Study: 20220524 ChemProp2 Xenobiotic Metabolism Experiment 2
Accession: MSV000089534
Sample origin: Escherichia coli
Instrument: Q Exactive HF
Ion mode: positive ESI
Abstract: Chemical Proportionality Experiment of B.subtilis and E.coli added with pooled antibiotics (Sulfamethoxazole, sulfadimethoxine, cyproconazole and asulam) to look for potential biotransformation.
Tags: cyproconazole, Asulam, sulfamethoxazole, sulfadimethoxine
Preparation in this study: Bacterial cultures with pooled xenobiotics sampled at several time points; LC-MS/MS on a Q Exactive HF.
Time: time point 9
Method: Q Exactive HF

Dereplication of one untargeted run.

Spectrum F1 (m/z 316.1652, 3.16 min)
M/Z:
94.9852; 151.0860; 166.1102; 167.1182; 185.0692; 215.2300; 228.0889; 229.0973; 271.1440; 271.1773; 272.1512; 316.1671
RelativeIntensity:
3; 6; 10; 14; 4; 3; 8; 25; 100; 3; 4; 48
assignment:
-; C8H11N2O+ (loss of C9H11NO2); C9H14N2O+•; C9H15N2O+ (loss of C8H7NO2); -; -; -; C13H13N2O2+ (loss of C4H9NO); C16H19N2O2+ (loss of CH3NO); -; -; precursor
What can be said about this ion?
Ion formula probably C17H22N3O3+.

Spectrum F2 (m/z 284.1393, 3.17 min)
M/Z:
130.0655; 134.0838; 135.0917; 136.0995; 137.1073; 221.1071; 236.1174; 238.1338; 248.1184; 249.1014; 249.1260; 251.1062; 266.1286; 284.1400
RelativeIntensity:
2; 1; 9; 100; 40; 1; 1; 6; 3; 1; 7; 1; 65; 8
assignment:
-; -; C8H11N2+ (loss of C8H7NO2); C8H12N2+•; C8H13N2+ (loss of C8H5NO2); -; -; C15H16N3+ (loss of CH2O2); -; -; -; -; C16H16N3O+ (loss of H2O); precursor
Annotation?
C16H18N3O2+; most likely C16H17N3O2 as [M+H]+. No structure assigned.
Possible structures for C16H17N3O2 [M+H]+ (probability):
  Cc1nc(C)c(CC2(O)C(=O)Nc3ccccc32)nc1C (in silico) 0.19
  something else 0.81

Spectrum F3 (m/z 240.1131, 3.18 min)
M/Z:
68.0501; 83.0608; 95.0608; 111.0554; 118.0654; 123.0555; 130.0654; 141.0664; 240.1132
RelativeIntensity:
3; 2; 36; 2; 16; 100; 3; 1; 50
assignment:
-; -; C5H7N2+ (loss of C9H7NO); -; C8H8N+ (loss of C6H6N2O); C6H7N2O+ (loss of C8H7N); -; -; precursor
Annotation?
C14H14N3O+; most likely C14H13N3O as [M+H]+. No structure assigned. Likely class: Indoles and derivatives.

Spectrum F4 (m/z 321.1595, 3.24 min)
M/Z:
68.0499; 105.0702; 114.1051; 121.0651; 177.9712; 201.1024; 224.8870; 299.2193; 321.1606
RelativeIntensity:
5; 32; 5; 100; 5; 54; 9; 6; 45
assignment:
C4H6N+; C8H9+; -; C8H9O+; -; C12H13N2O+ (loss of C8H8O); -; -; precursor
Which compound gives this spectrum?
Composition C20H21N2O2+; not identified further.

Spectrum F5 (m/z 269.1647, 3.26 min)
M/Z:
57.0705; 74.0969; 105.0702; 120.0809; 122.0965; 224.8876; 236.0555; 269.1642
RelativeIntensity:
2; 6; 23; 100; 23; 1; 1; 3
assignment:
-; C4H12N+ (loss of C13H9NO); C8H9+ (loss of C9H12N2O); C8H10N+ (loss of C9H11NO); C8H12N+ (loss of C9H9NO); -; -; precursor
Best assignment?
C17H21N2O+; most likely C17H20N2O as [M+H]+. No structure assigned.
Possible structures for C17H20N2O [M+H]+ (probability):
  2-amino-3-phenyl-N-(2-phenylethyl)propanamide, NC(Cc1ccccc1)C(=O)NCCc1ccccc1 (in silico) 0.14
  something else 0.86

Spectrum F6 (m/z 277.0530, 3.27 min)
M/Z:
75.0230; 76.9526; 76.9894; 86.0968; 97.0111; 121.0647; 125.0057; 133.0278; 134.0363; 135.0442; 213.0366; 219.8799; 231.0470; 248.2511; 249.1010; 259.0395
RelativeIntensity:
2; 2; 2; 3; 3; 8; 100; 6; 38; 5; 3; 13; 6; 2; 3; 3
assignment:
-; -; -; -; -; C8H9O+ (loss of C6H4O3S); C6H5OS+ (loss of C8H8O3); C8H5O2+ (loss of C6H8O2S); C8H6O2+•; C8H7O2+ (loss of C6H6O2S); -; -; C13H11O2S+ (loss of CH2O2); -; -; -
What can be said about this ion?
C14H13O4S+; most likely C14H12O4S as [M+H]+. No structure assigned.

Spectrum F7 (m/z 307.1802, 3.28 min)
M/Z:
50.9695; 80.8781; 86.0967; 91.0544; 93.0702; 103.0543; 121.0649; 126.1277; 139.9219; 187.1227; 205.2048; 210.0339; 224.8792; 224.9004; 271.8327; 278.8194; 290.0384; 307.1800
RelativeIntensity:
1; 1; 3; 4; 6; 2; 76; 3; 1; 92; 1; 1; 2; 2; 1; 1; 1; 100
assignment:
-; -; -; C7H7+; C7H9+; -; C8H9O+ (loss of C12H14N2); -; -; C12H15N2+ (loss of C8H8O); -; -; -; -; -; -; -; precursor
Annotation?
Composition C20H23N2O+; not identified further.

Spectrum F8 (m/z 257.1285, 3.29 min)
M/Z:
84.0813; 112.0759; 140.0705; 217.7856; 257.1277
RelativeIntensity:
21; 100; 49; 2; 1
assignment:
C5H10N+ (loss of C10H7NO2); C6H10NO+ (loss of C9H7NO); C7H10NO2+ (loss of C8H7N); -; precursor
Identity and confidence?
Composition C15H17N2O2+; not identified further.

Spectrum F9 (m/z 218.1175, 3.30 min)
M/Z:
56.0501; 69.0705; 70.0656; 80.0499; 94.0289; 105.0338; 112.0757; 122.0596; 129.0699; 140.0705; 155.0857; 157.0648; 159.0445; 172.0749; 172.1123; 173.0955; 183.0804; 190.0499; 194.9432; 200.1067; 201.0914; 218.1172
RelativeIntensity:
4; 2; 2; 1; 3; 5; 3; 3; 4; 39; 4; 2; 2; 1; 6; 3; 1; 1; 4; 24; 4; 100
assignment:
C3H6N+ (loss of C10H10O2); C5H9+ (loss of C8H7NO2); C4H8N+ (loss of C9H8O2); -; C5H4NO+ (loss of C8H12O); C7H5O+ (loss of C6H11NO); C6H10NO+ (loss of C7H6O); C7H8NO+ (loss of C6H8O); C10H9+ (loss of C3H7NO2); C7H10NO2+ (loss of C6H6); C12H11+ (loss of CH5NO2); C11H9O+ (loss of C2H7NO); C10H7O2+ (loss of C3H9N); -; C12H14N+ (loss of CH2O2); C12H13O+ (loss of CH3NO); -; -; -; C13H14NO+ (loss of H2O); C13H13O2+ (loss of NH3); precursor
What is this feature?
C13H16NO2+; most likely C13H15NO2 as [M+H]+. No structure assigned.
Possible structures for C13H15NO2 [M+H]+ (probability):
  3-benzoylazepan-2-one, O=C1NCCCCC1C(=O)c1ccccc1 0.35
  3-phenacylpiperidin-2-one, O=C(CC1CCCNC1=O)c1ccccc1 (in silico) 0.04
  something else 0.61

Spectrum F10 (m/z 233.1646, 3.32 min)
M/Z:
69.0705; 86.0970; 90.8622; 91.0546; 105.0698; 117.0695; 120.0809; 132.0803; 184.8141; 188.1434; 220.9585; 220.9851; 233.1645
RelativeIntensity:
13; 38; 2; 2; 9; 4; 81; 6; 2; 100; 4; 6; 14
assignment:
C5H9+ (loss of C9H12N2O); C5H12N+ (loss of C9H9NO); -; -; C8H9+ (loss of C6H12N2O); C9H9+ (loss of C5H12N2O); C8H10N+ (loss of C6H11NO); C9H10N+ (loss of C5H11NO); -; C13H18N+ (loss of CH3NO); -; -; precursor
What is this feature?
Composition C14H21N2O+; not identified further. Likely class: Carboxylic acids and derivatives.

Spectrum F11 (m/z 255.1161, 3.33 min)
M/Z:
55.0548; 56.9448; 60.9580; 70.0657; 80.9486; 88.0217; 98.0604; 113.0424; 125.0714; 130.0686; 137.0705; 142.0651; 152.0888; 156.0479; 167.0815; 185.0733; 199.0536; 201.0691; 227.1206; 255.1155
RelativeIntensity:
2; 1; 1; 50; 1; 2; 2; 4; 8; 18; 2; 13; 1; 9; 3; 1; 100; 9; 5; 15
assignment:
-; -; -; C4H8N+ (loss of C8H11NO2S); -; -; -; -; C6H9N2O+ (loss of C6H10OS); C6H12NS+ (loss of C6H7NO2); -; C10H8N+ (loss of C2H11NO2S); -; C7H10NOS+ (loss of C5H9NO); -; -; C8H11N2O2S+ (loss of C4H8); C8H13N2O2S+ (loss of C4H6); C11H19N2OS+ (loss of CO); precursor
What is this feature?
Composition C12H19N2O2S+; not identified further. Likely class: Carboxylic acids and derivatives.

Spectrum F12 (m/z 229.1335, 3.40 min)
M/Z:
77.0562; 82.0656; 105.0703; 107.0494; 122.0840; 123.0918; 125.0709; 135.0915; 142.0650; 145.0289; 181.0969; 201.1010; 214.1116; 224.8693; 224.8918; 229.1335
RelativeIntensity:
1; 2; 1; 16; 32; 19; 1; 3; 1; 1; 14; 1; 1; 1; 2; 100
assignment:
-; C5H8N+ (loss of C9H9NO); -; C7H7O+ (loss of C7H10N2); C7H10N2+•; C7H11N2+ (loss of C7H6O); -; C8H11N2+ (loss of C6H6O); -; -; -; -; -; -; -; precursor
What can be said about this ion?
C14H17N2O+; most likely C14H16N2O as [M+H]+. No structure assigned.
Possible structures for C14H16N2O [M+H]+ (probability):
  2-(3,6-dimethylpyrazin-2-yl)-1-phenylethanol, Cc1cnc(C)c(CC(O)c2ccccc2)n1 0.11
  something else 0.89

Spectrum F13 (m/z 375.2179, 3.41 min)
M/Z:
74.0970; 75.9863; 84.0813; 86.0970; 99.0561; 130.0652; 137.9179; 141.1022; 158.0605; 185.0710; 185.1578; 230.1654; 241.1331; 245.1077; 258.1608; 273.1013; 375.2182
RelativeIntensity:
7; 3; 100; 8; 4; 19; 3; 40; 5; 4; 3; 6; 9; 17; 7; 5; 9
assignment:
C4H12N+; -; C5H10N+; C5H12N+; -; C9H8N+; -; C7H13N2O+; C10H8NO+; C11H9N2O+ (loss of C12H18N2); -; C14H20N3+ (loss of C9H7NO); C15H17N2O+ (loss of C8H10N2); C17H13N2+ (loss of C6H14N2O); C15H20N3O+ (loss of C8H7N); -; precursor
Identity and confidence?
C23H27N4O+; most likely C23H26N4O as [M+H]+. No structure assigned.
Possible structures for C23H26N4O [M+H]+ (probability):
  NCCCCCNC(=O)C(c1c[nH]c2ccccc12)c1c[nH]c2ccccc12 (in silico) 0.12
  something else 0.88

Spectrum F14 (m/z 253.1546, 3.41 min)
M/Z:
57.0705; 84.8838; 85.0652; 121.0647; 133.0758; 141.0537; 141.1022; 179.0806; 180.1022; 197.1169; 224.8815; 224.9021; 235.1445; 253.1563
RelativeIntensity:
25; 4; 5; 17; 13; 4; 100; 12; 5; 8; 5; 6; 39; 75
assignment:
C4H9+ (loss of C9H12N2O3); -; C5H9O+ (loss of C8H12N2O2); C8H9O+ (loss of C5H12N2O2); C8H9N2+ (loss of C5H12O3); -; C7H13N2O+ (loss of C6H8O2); -; C10H14NO2+ (loss of C3H7NO); C11H17O3+ (loss of C2H4N2); -; -; C13H19N2O2+ (loss of H2O); precursor
Best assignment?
C13H21N2O3+; most likely C13H20N2O3 as [M+H]+. No structure assigned.
Possible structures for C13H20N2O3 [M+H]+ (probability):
  CC(C)(C)c1cc(NC(=O)C2CCOCC2)no1 (in silico) 0.15
  CC1C(=O)N(c2cc(C(C)(C)C)on2)C(O)C1C 0.06
  something else 0.79

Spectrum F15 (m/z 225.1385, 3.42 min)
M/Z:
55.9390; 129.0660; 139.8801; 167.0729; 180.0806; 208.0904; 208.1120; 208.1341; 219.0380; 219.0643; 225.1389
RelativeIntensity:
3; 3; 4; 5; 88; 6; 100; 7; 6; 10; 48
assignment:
-; -; -; -; C13H10N+ (loss of C2H7N); -; C15H14N+ (loss of NH3); -; -; -; precursor
What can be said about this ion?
C15H17N2+; most likely C15H16N2 as [M+H]+. No structure assigned. Likely class: Indoles and derivatives.
Possible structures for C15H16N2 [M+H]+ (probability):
  3-carbazol-9-ylpropan-1-amine, NCCCn1c2ccccc2c2ccccc21 0.06
  3-(9H-carbazol-1-yl)propan-1-amine, NCCCc1cccc2c1[nH]c1ccccc12 (in silico) 0.04
  3-(9H-carbazol-2-yl)propan-1-amine, NCCCc1ccc2c(c1)[nH]c1ccccc12 (in silico) 0.03
  something else 0.87

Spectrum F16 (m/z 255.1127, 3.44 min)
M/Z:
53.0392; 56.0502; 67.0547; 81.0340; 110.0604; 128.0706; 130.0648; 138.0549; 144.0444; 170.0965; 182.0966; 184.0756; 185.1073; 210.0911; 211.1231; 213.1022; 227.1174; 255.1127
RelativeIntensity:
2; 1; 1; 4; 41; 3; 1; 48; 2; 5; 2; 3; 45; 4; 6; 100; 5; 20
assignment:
-; -; -; C5H5O+ (loss of C10H10N2O); C6H8NO+ (loss of C9H7NO); -; -; C7H8NO2+ (loss of C8H7N); -; C12H12N+ (loss of C3H3NO2); -; -; C12H13N2+ (loss of C3H2O2); C14H12NO+ (loss of CH3NO); C14H15N2+ (loss of CO2); C13H13N2O+ (loss of C2H2O); C14H15N2O+ (loss of CO); precursor
Which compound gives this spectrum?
Composition C15H15N2O2+; not identified further.
Possible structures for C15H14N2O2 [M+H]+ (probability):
  3-[2-(1H-indol-3-yl)-2-oxoethylidene]piperidin-2-one, O=C1NCCCC1=CC(=O)c1c[nH]c2ccccc12 0.25
  something else 0.75

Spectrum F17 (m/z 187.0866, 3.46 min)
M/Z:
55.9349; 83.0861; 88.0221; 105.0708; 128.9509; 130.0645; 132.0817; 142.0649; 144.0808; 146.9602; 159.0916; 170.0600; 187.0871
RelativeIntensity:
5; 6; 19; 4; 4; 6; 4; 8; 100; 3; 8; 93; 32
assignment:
-; -; -; -; -; C9H8N+ (loss of C2H3NO); C9H10N+ (loss of C2HNO); C10H8N+ (loss of CH3NO); C10H10N+ (loss of HNCO); -; C10H11N2+ (loss of CO); C11H8NO+ (loss of NH3); precursor
Best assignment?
C11H11N2O+; most likely C11H10N2O as [M+H]+. No structure assigned.
Possible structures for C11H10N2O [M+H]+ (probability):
  3,9-dihydro-2H-pyrido[3,4-b]indol-1-ol, OC1=c2[nH]c3ccccc3c2=CCN1 0.23
  1,2,4,9-tetrahydropyrido[3,4-b]indol-3-one, O=C1Cc2c([nH]c3ccccc23)CN1 0.03
  something else 0.74

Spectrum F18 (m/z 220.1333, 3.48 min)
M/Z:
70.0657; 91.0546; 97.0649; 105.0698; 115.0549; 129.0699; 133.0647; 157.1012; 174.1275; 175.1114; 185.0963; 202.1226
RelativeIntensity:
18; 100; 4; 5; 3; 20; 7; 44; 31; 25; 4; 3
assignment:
C4H8N+ (loss of C9H10O2); C7H7+ (loss of C6H11NO2); -; C8H9+ (loss of C5H9NO2); -; C10H9+ (loss of C3H9NO2); C9H9O+ (loss of C4H9NO); C12H13+ (loss of CH5NO2); C12H16N+ (loss of CH2O2); C12H15O+ (loss of CH3NO); -; -
Best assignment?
C13H18NO2+; most likely C13H17NO2 as [M+H]+. No structure assigned.

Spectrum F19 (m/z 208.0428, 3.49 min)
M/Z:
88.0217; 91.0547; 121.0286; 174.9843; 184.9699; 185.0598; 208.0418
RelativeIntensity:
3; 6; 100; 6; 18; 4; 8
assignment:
-; C7H7+ (loss of C3H3NO2S); C7H5O2+ (loss of C3H5NS); -; -; -; precursor
Identity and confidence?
Ion formula probably C10H10NO2S+.

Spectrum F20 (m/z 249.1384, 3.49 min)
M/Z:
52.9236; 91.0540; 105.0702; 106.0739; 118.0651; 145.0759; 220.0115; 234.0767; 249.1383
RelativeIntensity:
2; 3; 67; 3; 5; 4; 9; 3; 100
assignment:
-; C7H7+ (loss of C10H10N2); C8H9+ (loss of C9H8N2); -; C8H8N+ (loss of C9H9N); C9H9N2+ (loss of C8H8); -; -; precursor
Identity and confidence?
Composition C17H17N2+; not identified further.

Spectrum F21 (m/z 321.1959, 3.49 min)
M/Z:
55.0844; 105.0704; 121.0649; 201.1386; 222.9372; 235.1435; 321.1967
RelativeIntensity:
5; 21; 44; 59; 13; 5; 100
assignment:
-; C8H9+; C8H9O+; C13H17N2+ (loss of C8H8O); -; -; precursor
Which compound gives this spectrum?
Composition C21H25N2O+; not identified further.

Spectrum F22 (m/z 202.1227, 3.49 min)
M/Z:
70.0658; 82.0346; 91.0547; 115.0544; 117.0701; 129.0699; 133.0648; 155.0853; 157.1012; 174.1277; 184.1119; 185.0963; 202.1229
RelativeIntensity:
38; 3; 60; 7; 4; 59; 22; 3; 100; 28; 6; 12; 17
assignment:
C4H8N+ (loss of C9H8O); -; C7H7+ (loss of C6H9NO); C9H7+ (loss of C4H9NO); -; C10H9+ (loss of C3H7NO); C9H9O+ (loss of C4H7N); -; C12H13+ (loss of CH3NO); C12H16N+ (loss of CO); C13H14N+ (loss of H2O); C13H13O+ (loss of NH3); precursor
What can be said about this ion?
Composition C13H16NO+; not identified further.

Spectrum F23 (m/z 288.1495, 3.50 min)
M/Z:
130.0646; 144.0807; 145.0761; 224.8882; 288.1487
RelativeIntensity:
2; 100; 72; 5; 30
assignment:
-; C10H10N+ (loss of C9H8N2); C9H9N2+ (loss of C10H9N); -; precursor
Best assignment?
C19H18N3+; most likely C19H17N3 as [M+H]+. No structure assigned.

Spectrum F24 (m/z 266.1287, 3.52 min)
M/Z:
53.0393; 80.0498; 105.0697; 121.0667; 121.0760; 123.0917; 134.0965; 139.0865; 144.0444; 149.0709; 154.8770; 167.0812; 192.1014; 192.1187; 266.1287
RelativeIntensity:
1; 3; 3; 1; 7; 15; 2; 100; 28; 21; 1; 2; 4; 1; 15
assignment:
-; -; -; -; C7H9N2+ (loss of C9H7NO); C7H11N2+ (loss of C9H5NO); -; C7H11N2O+ (loss of C9H5N); C9H6NO+ (loss of C7H10N2); C8H9N2O+ (loss of C8H7N); -; -; -; -; precursor
Identity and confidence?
C16H16N3O+; most likely C16H15N3O as [M+H]+. No structure assigned. Likely class: Indoles and derivatives.

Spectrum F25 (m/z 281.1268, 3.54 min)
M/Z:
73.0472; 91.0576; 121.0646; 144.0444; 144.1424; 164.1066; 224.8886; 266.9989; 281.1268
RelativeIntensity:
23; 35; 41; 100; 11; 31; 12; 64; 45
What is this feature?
Not annotated.
